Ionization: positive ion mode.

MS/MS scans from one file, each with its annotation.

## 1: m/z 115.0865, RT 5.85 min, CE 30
70.065;999 = C4H8N+ (CH3NO lost)
115.086;705 = C5H11N2O+ precursor
44.049;480 = C2H6N+ (C3H5NO lost)
45.053;289
87.075;216
86.071;105
97.076;70 = C5H9N2+ (H2O lost)
87.068;65
45.046;54
72.044;46 = C3H6NO+ (C2H5N lost)
Call: Ion formula C5H11N2O+; adduct and structure open. May be an in-source fragment. (p = 1.00)

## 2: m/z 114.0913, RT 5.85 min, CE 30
44.049;999 = C2H6N+ (C4H6O lost)
86.071;428
114.091;167 = C6H12NO+ precursor
72.044;44 = C3H6NO+ (C3H6 lost)
Call: Ion formula C6H12NO+; adduct and structure open. (p = 0.99)

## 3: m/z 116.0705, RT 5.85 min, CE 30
70.065;999 = C4H8N+ (CH2O2 lost)
116.071;873 = C5H10NO2+ precursor
74.024;94 = C2H4NO2+ (C3H6 lost)
60.044;83 = C2H6NO+ (C3H4O lost)
88.039;56 = C3H6NO2+ (C2H4 lost)
98.060;56 = C5H8NO+ (H2O lost)
Call: Ion formula C5H10NO2+; adduct and structure open. Class: Carboxylic acids and derivatives. May be an in-source fragment. (p = 1.00)

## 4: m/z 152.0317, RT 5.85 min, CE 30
88.039;999 = C3H6NO2+ (C2HNaO lost)
110.071;427
134.060;136
42.034;121 = C2H4N+ (C3H3NaO3 lost)
152.031;116 = C5H7NNaO3+ precursor
124.076;68
124.087;61
59.073;59
106.032;48
Call: Ion formula C5H7NNaO3+; adduct and structure open. This ion alone may not settle the call. (p = 0.90)

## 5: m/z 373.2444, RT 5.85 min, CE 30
373.245;999 = C17H33N4O5+ precursor
100.076;252 = C5H10NO+
70.065;172 = C4H8N+
343.234;168 = C16H31N4O4+ (CH2O lost)
88.076;122 = C4H10NO+
84.081;110 = C5H10N+
245.150;62 = C11H21N2O4+ (C6H12N2O lost)
158.081;46 = C7H12NO3+
140.071;39 = C7H10NO2+
58.065;26 = C3H8N+
Call: Ion formula C17H33N4O5+; adduct and structure open. (p = 0.93)

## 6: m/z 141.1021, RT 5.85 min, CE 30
95.060;999 = C5H7N2+ (C2H6O lost)
141.102;576 = C7H13N2O+ precursor
82.065;267 = C5H8N+ (C2H5NO lost)
99.092;226 = C5H11N2+ (C2H2O lost)
123.092;174 = C7H11N2+ (H2O lost)
124.076;83 = C7H10NO+ (NH3 lost)
123.055;77
96.081;42 = C6H10N+ (CH3NO lost)
116.972;35
96.068;32
Call: Ion formula C7H13N2O+; adduct and structure open. (p = 1.00)

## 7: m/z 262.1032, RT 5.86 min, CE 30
173.056;999 = C6H9N2O4+ (C3H7NO2 lost)
90.055;839 = C3H8NO2+ (C6H8N2O4 lost)
262.104;764 = C9H16N3O6+ precursor
145.061;722 = C5H9N2O3+ (C4H7NO3 lost)
127.050;556 = C5H7N2O2+ (C4H9NO4 lost)
70.029;530 = C3H4NO+ (C6H12N2O5 lost)
147.076;501 = C5H11N2O3+ (C4H5NO3 lost)
244.093;450 = C9H14N3O5+ (H2O lost)
198.087;374 = C8H12N3O3+ (CH2O2 + H2O lost)
74.024;250 = C2H4NO2+ (C7H12N2O4 lost)
Call: Ion C9H16N3O6+, likely [M+H]+ of C9H15N3O6; structure open. (p = 1.00).
Structure candidates for C9H15N3O6 [M+H]+, most likely first: CC(NC(=O)CNC(=O)CC(N)C(=O)O)C(=O)O (in silico), p=7%; Asp-Gly-Ala, CC(NC(=O)CNC(=O)C(N)CC(=O)O)C(=O)O, p=5%; something else, p=88%

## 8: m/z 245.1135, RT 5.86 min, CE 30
245.113;999 = C10H17N2O5+ precursor
86.060;933 = C4H8NO+ (C6H9NO4 lost)
132.065;583 = C5H10NO3+ (C5H7NO2 lost)
100.076;83 = C5H10NO+ (C5H7NO4 lost)
230.069;64
70.065;57 = C4H8N+ (C6H9NO5 lost)
226.853;55
199.071;53 = C8H11N2O4+ (C2H6O lost)
114.055;49 = C5H8NO2+ (C5H9NO3 lost)
199.091;46
Call: Ion C10H17N2O5+, likely [M+H]+ of C10H16N2O5; structure open. Class: Carboxylic acids and derivatives. (p = 0.97).
Structure candidates for C10H16N2O5 [M+H]+, most likely first: HPHP dipeptide, O=C(O)C1CC(O)CN1C(=O)C1CC(O)CN1, p=32%; O=C(OC(=O)C1CC(O)CN1)C1CC(O)CN1, p=7%; O=C(OC1CCNC1C(=O)O)C1NCCC1O, p=7%; O=C(OC1CCNC1C(=O)O)C1CC(O)CN1, p=6%; something else, p=48%

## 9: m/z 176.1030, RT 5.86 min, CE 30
159.076;999 = C6H11N2O3+ (NH3 lost)
176.103;626 = C6H14N3O3+ precursor
70.065;478 = C4H8N+ (C2H6N2O3 lost)
113.071;456 = C5H9N2O+ (CH5NO2 lost)
71.049;209
130.097;177 = C5H12N3O+ (CH2O2 lost)
99.044;127
130.123;96
114.055;88 = C5H8NO2+ (CH6N2O lost)
115.087;79 = C5H11N2O+ (CH3NO2 lost)
Call: Level 2: Citrulline | C6H13N3O3 | [M+H]+ | NC(=O)NCCCC(N)C(=O)O

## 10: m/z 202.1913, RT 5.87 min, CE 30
202.191;999 = C10H24N3O+ precursor
72.081;556 = C4H10N+ (C6H14N2O lost)
100.076;362 = C5H10NO+ (C5H14N2 lost)
70.065;362 = C4H8N+ (C6H16N2O lost)
71.060;361 = C3H7N2+ (C7H17NO lost)
185.165;302 = C10H21N2O+ (NH3 lost)
114.091;287 = C6H12NO+ (C4H12N2 lost)
131.118;176 = C6H15N2O+ (C4H9N lost)
71.049;108 = C4H7O+ (C6H17N3 lost)
114.055;88
Call: Ion C10H24N3O+, likely [M+H]+ of C10H23N3O; structure open. (p = 0.70)

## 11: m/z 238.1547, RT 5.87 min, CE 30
238.155;999 = C12H20N3O2+ precursor
193.133;755 = C11H17N2O+ (CH3NO lost)
84.081;216 = C5H10N+ (C7H10N2O2 lost)
109.076;86 = C6H9N2+ (C6H11NO2 lost)
130.086;50 = C6H12NO2+ (C6H8N2 lost)
121.076;35 = C7H9N2+ (C5H11NO2 lost)
226.852;27
175.123;26
86.096;24
177.139;24
Call: Ion formula C12H20N3O2+; adduct and structure open. Class: Carboxylic acids and derivatives. (p = 0.98)

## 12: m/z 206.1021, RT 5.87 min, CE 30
206.102;999 = C8H16NO5+ precursor
160.097;521 = C7H14NO3+ (CH2O2 lost)
188.092;381 = C8H14NO4+ (H2O lost)
86.060;370 = C4H8NO+ (C4H8O4 lost)
74.060;267 = C3H8NO+ (C5H8O4 lost)
84.081;178 = C5H10N+ (C3H6O5 lost)
128.071;134 = C6H10NO2+ (C2H6O3 lost)
58.065;106 = C3H8N+ (C5H8O5 lost)
142.086;105 = C7H12NO2+ (CH2O2 + H2O lost)
97.028;103 = C5H5O2+ (C3H11NO3 lost)
Call: Ion formula C8H16NO5+; adduct and structure open. (p = 0.99)

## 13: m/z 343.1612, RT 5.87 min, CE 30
127.087;999 = C6H11N2O+
70.065;853 = C4H8N+
155.081;661 = C7H11N2O2+ (C7H12N2O4 lost)
343.161;631 = C14H23N4O6+ precursor
240.232;237
189.087;235 = C7H13N2O4+ (C7H10N2O2 lost)
86.060;115 = C4H8NO+
112.050;110 = C4H6N3O+
226.846;92
232.064;49
Call: Ion C14H23N4O6+, likely [M+H]+ of C14H22N4O6; structure open. Class: Carboxylic acids and derivatives. (p = 0.99).
Structure candidates for C14H22N4O6 [M+H]+, most likely first: NCC(=O)N1CCCC1C(=O)N1CC(O)CC1C(=O)NCC(=O)O (in silico), p=20%; something else, p=80%

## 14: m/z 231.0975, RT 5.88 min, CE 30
231.097;999 = C9H15N2O5+ precursor
185.092;209 = C8H13N2O3+ (CH2O2 lost)
141.066;207 = C6H9N2O2+ (C3H6O3 lost)
70.065;143 = C4H8N+ (C5H7NO5 lost)
187.071;118 = C7H11N2O4+ (C2H4O lost)
139.086;107 = C7H11N2O+ (C2H4O4 lost)
102.055;103 = C4H8NO2+ (C5H7NO3 lost)
95.060;69 = C5H7N2+ (C4H8O5 lost)
116.070;54 = C5H10NO2+ (C4H5NO3 lost)
226.849;51
Call: Ion formula C9H15N2O5+; adduct and structure open. Class: Carboxylic acids and derivatives. (p = 0.99)

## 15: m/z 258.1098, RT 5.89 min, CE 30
104.107;999 = C5H14NO+ (C3H7O5P lost)
258.110;511 = C8H21NO6P+ precursor
125.000;185 = C2H6O4P+ (C6H15NO2 lost)
86.096;136 = C5H12N+ (C3H9O6P lost)
184.073;120 = C5H15NO4P+ (C3H6O2 lost)
241.082;80
195.076;45
60.081;40 = C3H10N+ (C5H11O6P lost)
Call: [M]+, C8H21NO6P, C[N+](C)(C)CCOP(=O)(O)OCC(O)CO, Glycero-3-phosphocholine [level 2]. (Lipids and lipid-like molecules > Glycerophospholipids)

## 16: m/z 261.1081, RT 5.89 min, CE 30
129.066;999 = C5H9N2O2+ (C5H8O4 lost)
243.097;627 = C10H15N2O5+ (H2O lost)
261.108;601 = C10H17N2O6+ precursor
132.065;555 = C5H10NO3+ (C5H7NO3 lost)
83.060;249 = C4H7N2+ (C6H10O6 lost)
84.044;245 = C4H6NO+ (C6H11NO5 lost)
100.076;159 = C5H10NO+ (C5H7NO5 lost)
86.060;146 = C4H8NO+ (C6H9NO5 lost)
145.105;145
84.081;144 = C5H10N+ (C5H7NO6 lost)
Call: Ion C10H17N2O6+, likely [M+H]+ of C10H16N2O6; structure open. Class: Carboxylic acids and derivatives. (p = 0.97)

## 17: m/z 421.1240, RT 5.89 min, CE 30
245.092;999 = C13H13N2O3+ (C6H8O6 lost)
421.124;727 = C19H21N2O9+ precursor
227.081;495 = C13H11N2O2+ (C6H10O7 lost)
218.122;40
217.118;39
226.844;33
116.071;30
Call: Tentative composition C19H21N2O9+. (p = 0.66)

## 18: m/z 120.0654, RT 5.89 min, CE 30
74.060;999 = C3H8NO+ (CH2O2 lost)
120.065;636 = C4H10NO3+ precursor
102.055;430 = C4H8NO2+ (H2O lost)
56.050;296 = C3H6N+ (CH2O2 + H2O lost)
58.065;116 = C3H8N+ (CH2O3 lost)
84.044;36 = C4H6NO+ (2 H2O lost)
103.063;34
Call: Level 2: threonine | C4H9NO3 | [M+H]+ | CC(O)C(N)C(=O)O The spectrum does not separate it from N-Methylserine (CNC(CO)C(=O)O).

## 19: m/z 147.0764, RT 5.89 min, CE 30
130.050;999 = C5H8NO3+ (NH3 lost)
84.044;872 = C4H6NO+ (CH5NO2 lost)
123.964;377
147.076;359 = C5H11N2O3+ precursor
83.069;169
129.074;93
101.071;77 = C4H9N2O+ (CH2O2 lost)
101.079;68
64.927;64
101.017;60
Call: Best structure, with high confidence: Glutamine, NC(=O)CCC(N)C(=O)O (C5H10N2O3, [M+H]+). Class: Carboxylic acids and derivatives. (p = 0.90).
Structure candidates for C5H10N2O3 [M+H]+, most likely first: Glutamine, NC(=O)CCC(N)C(=O)O, p=90%; something else, p=10%

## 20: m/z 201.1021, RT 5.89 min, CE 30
201.102;999 = C12H13N2O+ precursor
184.075;673 = C12H10NO+ (NH3 lost)
160.076;233 = C10H10NO+ (C2H3N lost)
172.075;138 = C11H10NO+ (CH3N lost)
186.079;51
148.076;48
174.091;39 = C11H12NO+ (HCN lost)
156.081;32
134.060;24
Call: Formula C12H12N2O, ion [M+H]+. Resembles Harmalol (C1(C)=NCCc2c1[nH]c1cc(O)ccc21) but not peak for peak; possibly an isomer.
